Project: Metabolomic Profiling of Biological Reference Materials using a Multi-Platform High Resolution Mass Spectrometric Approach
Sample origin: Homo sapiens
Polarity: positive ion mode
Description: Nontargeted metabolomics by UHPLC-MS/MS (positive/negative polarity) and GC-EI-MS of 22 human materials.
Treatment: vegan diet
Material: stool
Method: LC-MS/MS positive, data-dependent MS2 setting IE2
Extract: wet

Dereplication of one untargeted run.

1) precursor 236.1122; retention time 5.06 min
#1 66.9180 7%
#2 70.0652 28% C4H8N+ (C5H10O6 lost)
#3 88.0756 100% C4H10NO+ (C5H8O5 lost)
#4 104.1068 13% C5H14NO+ (C4H4O5 lost)
#5 174.1121 17% C8H16NO3+ (CH2O3 lost)
#6 190.1439 13%
#7 192.1222 33% C8H18NO4+ (CO2 lost)
#8 221.0097 6%
#9 236.1132 54% C9H18NO6+ precursor
ID: Composition C9H18NO6+; not identified further.

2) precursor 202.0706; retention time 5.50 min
#1 84.0444 16% C4H6NO+ (C4H6O4 lost)
#2 97.0823 6%
#3 102.0915 19% C5H12NO+ (C3O4 lost)
#4 142.0862 23%
#5 156.0653 100% C7H10NO3+ (CH2O2 lost)
#6 174.0552 12%
ID: Ion C8H12NO5+, likely [M+H]+ of C8H11NO5; structure open. Class: Carboxylic acids and derivatives.
Ranked candidates for C8H11NO5 [M+H]+: 43% 1-(1-carboxyethyl)-5-oxopyrrolidine-2-carboxylic acid, CC(C(=O)O)N1C(=O)CCC1C(=O)O; 5% 1-(2-carboxyethyl)-5-oxopyrrolidine-2-carboxylic acid, O=C(O)CCN1C(=O)CCC1C(=O)O; 52% something else

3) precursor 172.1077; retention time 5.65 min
#1 70.0651 4% C4H8N+ (C3H6N2O2 lost)
#2 72.0446 1% C3H6NO+ (C4H8N2O lost)
#3 89.0709 3% C3H9N2O+ (C4H5NO lost)
#4 90.0742 2%
#5 110.0603 2% C6H8NO+ (CH6N2O lost)
#6 112.0759 4% C6H10NO+ (CH4N2O lost)
#7 126.0547 2% C6H8NO2+ (CH6N2 lost)
#8 126.0911 3%
#9 128.0711 2% C6H10NO2+ (CH4N2 lost)
#10 129.0542 2%
#11 130.0859 16% C6H12NO2+ (CH2N2 lost)
#12 148.9771 2%
#13 154.0860 3%
#14 154.0974 3% C7H12N3O+ (H2O lost)
#15 154.1219 2%
#16 155.0811 2% C7H11N2O2+ (NH3 lost)
#17 172.1080 100% C7H14N3O2+ precursor
ID: Ion C7H14N3O2+, likely [M+H]+ of C7H13N3O2; structure open.
Ranked candidates for C7H13N3O2 [M+H]+: 25% 2-(1-carbamimidoylpyrrolidin-2-yl)acetic acid, N=C(N)N1CCCC1CC(=O)O; 75% something else

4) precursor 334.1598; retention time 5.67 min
#1 54.9874 2%
#2 60.0446 4%
#3 72.0807 5% C4H10N+
#4 87.0549 2%
#5 121.0272 3%
#6 130.0497 3%
#7 148.0603 25% C5H10NO4+ (C8H14N2O3 lost)
#8 159.1126 100% C7H15N2O2+ (C6H9NO5 lost)
#9 187.1076 26% C8H15N2O3+ (C5H9NO4 lost)
#10 243.8417 3%
ID: Ion C13H24N3O7+, likely [M+H]+ of C13H23N3O7; structure open. Class: Polypeptides.
Ranked candidates for C13H23N3O7 [M+H]+: 54% Ser-Val-Glu, CC(C)C(NC(=O)C(N)CO)C(=O)NC(CCC(=O)O)C(=O)O; 3% Val-Ser-Glu, CC(C)C(N)C(=O)NC(CO)C(=O)NC(CCC(=O)O)C(=O)O; 43% something else

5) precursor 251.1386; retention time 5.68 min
#1 55.0544 3% C4H7+ (C9H12N2O3 lost)
#2 99.0440 2% C5H7O2+ (C8H12N2O lost)
#3 101.0594 9% C5H9O2+ (C8H10N2O lost)
#4 109.0759 18% C6H9N2+ (C7H10O3 lost)
#5 110.0595 4% C6H8NO+ (C7H11NO2 lost)
#6 133.0759 16% C8H9N2+ (C5H10O3 lost)
#7 151.0864 50% C8H11N2O+ (C5H8O2 lost)
#8 223.0729 3%
#9 251.1384 100% C13H19N2O3+ precursor
ID: C13H19N2O3+ fits the precursor and fragments; [M+H]+ of C13H18N2O3. Structure not assigned.
